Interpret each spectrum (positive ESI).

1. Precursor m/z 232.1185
strong (>30%): 214.1077 [C10H16NO4+ loss of H2O]
medium (5-30%): 72.0811 [C4H10N+] 86.0966 [C5H12N+] 118.0864 [C5H12NO2+] 138.0917 [C8H12NO+ loss of C2H6O4] 152.0709 [C8H10NO2+ loss of C2H8O3] 154.0865 [C8H12NO2+ loss of C2H6O3] 182.0816 [C9H12NO3+ loss of CH6O2] 187.1081 200.0922 [C9H14NO4+ loss of CH4O]
Result: Ion C10H18NO5+, likely [M+H]+ of C10H17NO5; structure open. Eluted at 0.4 min.

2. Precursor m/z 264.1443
strong (>30%): 200.1286 [C10H18NO3+ loss of CH2O2 + H2O] 228.1232 [C11H18NO4+ loss of 2 H2O] 246.1338 [C11H20NO5+ loss of H2O]
medium (5-30%): 86.0965 [C5H12N+] 131.0580 182.1180 [C10H16NO2+ loss of CH6O4] 201.1320 218.1388 [C10H20NO4+ loss of CH2O2] 229.1267 247.1373
Result: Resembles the [M+H]+ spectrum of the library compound (CC(C)CC(NC(C=O)C(O)C(O)C(O)CO)C(=O)O, m/z 294.1547); the precursor differs by -CH2O. (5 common, 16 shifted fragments) So [M+H]+ of C11H21NO6. Treat the relationship as a lead only. Eluted at 0.4 min.

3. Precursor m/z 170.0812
strong (>30%): 81.0337 [C5H5O+ loss of C3H7NO2] 130.0502 [C5H8NO3+ loss of C3H4] 152.0708 [C8H10NO2+ loss of H2O] 170.0814 [C8H12NO3+ (precursor)]
medium (5-30%): 70.0655 [C4H8N+] 72.0811 [C4H10N+ loss of C4H2O3] 84.0445 [C4H6NO+ loss of C4H6O2] 100.0758 [C5H10NO+ loss of C3H2O2] 126.0553 [C6H8NO2+ loss of C2H4O] 152.0821
Result: Composition C8H12NO3+; not identified further. Eluted at 0.3 min.

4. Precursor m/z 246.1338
strong (>30%): 72.0811 [C4H10N+] 86.0965 [C5H12N+] 183.1132 200.1286 [C10H18NO3+ loss of CH2O2] 228.1233 [C11H18NO4+ loss of H2O] 246.1337 [C11H20NO5+ (precursor)]
medium (5-30%): 84.0445 [C4H6NO+] 118.0864 [C5H12NO2+] 131.0580 229.1179
Result: Composition C11H20NO5+; not identified further. Likely class: Carboxylic acids and derivatives. Eluted at 0.4 min.

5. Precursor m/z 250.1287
strong (>30%): 186.1129 [C9H16NO3+ loss of CH2O2 + H2O] 214.1077 [C10H16NO4+ loss of 2 H2O] 232.1181 [C10H18NO5+ loss of H2O]
medium (5-30%): 72.0811 [C4H10N+] 84.0809 [C5H10N+] 168.1021 [C9H14NO2+ loss of CH6O4] 196.0973 [C10H14NO3+ loss of 3 H2O] 204.1234 [C9H18NO4+ loss of CH2O2] 233.1216 250.1286 [C10H20NO6+ (precursor)]
Result: Ion C10H20NO6+, likely [M+H]+ of C10H19NO6; structure open. Likely class: Carboxylic acids and derivatives. Eluted at 0.3 min.
Possible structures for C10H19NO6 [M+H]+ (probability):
  CC(C)C(NCC1(O)OCC(O)C1O)C(=O)O (in silico): 14%
  CC(C)C(NCC(=O)C(O)C(O)CO)C(=O)O: 13%
  O=C(O)CCCCNCC1(O)OCC(O)C1O: 4%
  none of these: 69%

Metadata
Organism: Homo sapiens
Acquired on: Q Exactive
Study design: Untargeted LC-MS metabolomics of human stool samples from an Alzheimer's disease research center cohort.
Material: stool
Title: U19 Stanford ADRC Samples
Tags: metabolomics, stool samples
Accession: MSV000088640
